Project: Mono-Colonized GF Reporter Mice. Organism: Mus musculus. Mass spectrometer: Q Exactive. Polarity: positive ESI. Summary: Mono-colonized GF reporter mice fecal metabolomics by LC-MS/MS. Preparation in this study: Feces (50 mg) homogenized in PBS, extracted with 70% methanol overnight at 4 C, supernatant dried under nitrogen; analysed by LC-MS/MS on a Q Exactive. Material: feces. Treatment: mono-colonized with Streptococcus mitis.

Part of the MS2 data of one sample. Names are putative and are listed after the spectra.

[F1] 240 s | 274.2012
59.050	9	C3H7O+
69.034	10	C4H5O+
81.070	10	C6H9+
85.065	20	C5H9O+
93.070	14	C7H9+
95.086	25	C7H11+
97.065	14	C6H9O+
99.080	56	C6H11O+
101.060	21	C5H9O2+
109.101	13	C8H13+
121.101	100	C9H13+
122.105	11
123.081	14
123.117	15	C9H15+
125.096	25	C8H13O+
139.112	21	C9H15O+
143.107	14	C8H15O2+
257.174	9	C14H25O4+ (loss of NH3)
[F2] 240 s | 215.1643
67.055	6	C5H7+
69.070	25	C5H9+
73.065	20	C4H9O+
80.948	55
81.070	16	C6H9+
83.086	7	C6H11+
90.977	10
95.086	65	C7H11+
97.065	15	C6H9O+
97.101	6	C7H13+
99.044	6	C5H7O2+
100.112	9
109.101	41	C8H13+
111.117	9	C8H15+
121.101	9	C9H13+ (loss of C3H10O3)
123.081	26
151.148	100	C11H19+ (loss of CH2O2 + H2O)
152.152	11
[F3] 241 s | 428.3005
60.081	28	C3H10N+
74.097	29	C4H12N+
81.070	16	C6H9+
85.029	100	C4H5O2+
93.070	19	C7H9+
97.065	31	C6H9O+
99.044	20	C5H7O2+
107.085	24	C8H11+
109.101	25	C8H13+
111.081	17	C7H11O+
113.060	21	C6H9O2+
121.101	22	C9H13+
123.042	17
123.081	59
137.096	18	C9H13O+
147.117	23	C11H15+
249.185	24	C16H25O2+
428.300	80	precursor
[F4] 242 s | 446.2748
74.097	40
93.070	23	C7H9+
95.086	40	C7H11+
97.065	100	C6H9O+
99.044	73	C5H7O2+
99.081	21	C6H11O+
101.060	31	C5H9O2+
107.086	23	C8H11+
109.065	36	C7H9O+
109.101	24	C8H13+
111.081	44	C7H11O+
113.060	43	C6H9O2+
115.075	24	C6H11O2+
121.101	38	C9H13+
123.081	79
137.096	35	C9H13O+
139.076	21	C8H11O2+
141.091	25	C8H13O2+
[F5] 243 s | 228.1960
55.055	20	C4H7+
67.055	26	C5H7+
69.070	27	C5H9+
81.070	48	C6H9+
83.086	51	C6H11+
95.086	100	C7H11+
97.065	21	C6H9O+
97.101	28	C7H13+
107.086	19	C8H11+
109.065	19	C7H9O+
109.101	69	C8H13+
119.086	22	C9H11+
123.081	18
133.102	19	C10H13+ (loss of C3H13NO2)
147.117	19	C11H15+ (loss of C2H11NO2)
175.148	60	C13H19+ (loss of 2 H2O + NH3)
193.159	25	C13H21O+ (loss of H2O + NH3)
212.066	19
[F6] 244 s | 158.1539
57.070	8	C4H9+
70.065	2	C4H8N+ (loss of C5H12O)
72.081	8	C4H10N+ (loss of C5H10O)
90.977	5
97.008	3
98.096	5	C6H12N+ (loss of C3H8O)
102.091	39	C5H12NO+ (loss of C4H8)
103.095	2
106.992	6
113.107	1
113.964	3
114.092	2	C6H12NO+ (loss of C3H8)
116.107	2	C6H14NO+ (loss of C3H6)
125.003	8
128.951	2
141.139	1
158.154	100	precursor
[F7] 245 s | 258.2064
69.070	17	C5H9+
81.070	24	C6H9+
83.086	39	C6H11+
95.086	22	C7H11+
97.065	15	C6H9O+
99.080	20	C6H11O+
107.086	42	C8H11+
109.101	24	C8H13+
119.086	15	C9H11+
121.101	50	C9H13+
123.081	21
123.117	100	C9H15+
124.121	15
135.117	15	C10H15+
147.117	29	C11H15+
163.148	51	C12H19+ (loss of C2H9NO3)
165.128	14	C11H17O+ (loss of C3H11NO2)
187.149	20	C14H19+ (loss of H9NO3)
[F8] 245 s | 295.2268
57.070	33	C4H9+
90.977	96
93.070	26	C7H9+
95.086	27	C7H11+
97.065	30	C6H9O+
99.044	38	C5H7O2+
107.086	28	C8H11+
109.101	33	C8H13+
111.081	22	C7H11O+
119.086	21	C9H11+
121.101	41	C9H13+
123.081	100
123.117	25	C9H15+
137.097	26	C9H13O+
139.076	27	C8H11O2+
158.964	36
277.216	36	C18H29O2+ (loss of H2O)
295.226	44	precursor

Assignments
F1 (274.2012): Composition C14H28NO4+; not identified further. Estimated probability 0.98.
F2 (215.1643): Ion C12H23O3+, likely [M+H]+ of C12H22O3; structure open. Estimated probability 0.98.
F3 (428.3005): [M+H]+ of CAR 16:2;O2, C23H41NO6 (rule-based lipid annotation).
F4 (446.2748): Composition C22H40NO8+; not identified further.
F5 (228.1960): Composition C13H26NO2+; not identified further. Estimated probability 1.00.
F6 (158.1539): Composition C9H20NO+; not identified further. Estimated probability 1.00.
F7 (258.2064): Ion C14H28NO3+, likely [M+NH4]+ of C14H24O3; structure open.
F8 (295.2268): Composition C18H31O3+; not identified further. Estimated probability 1.00.
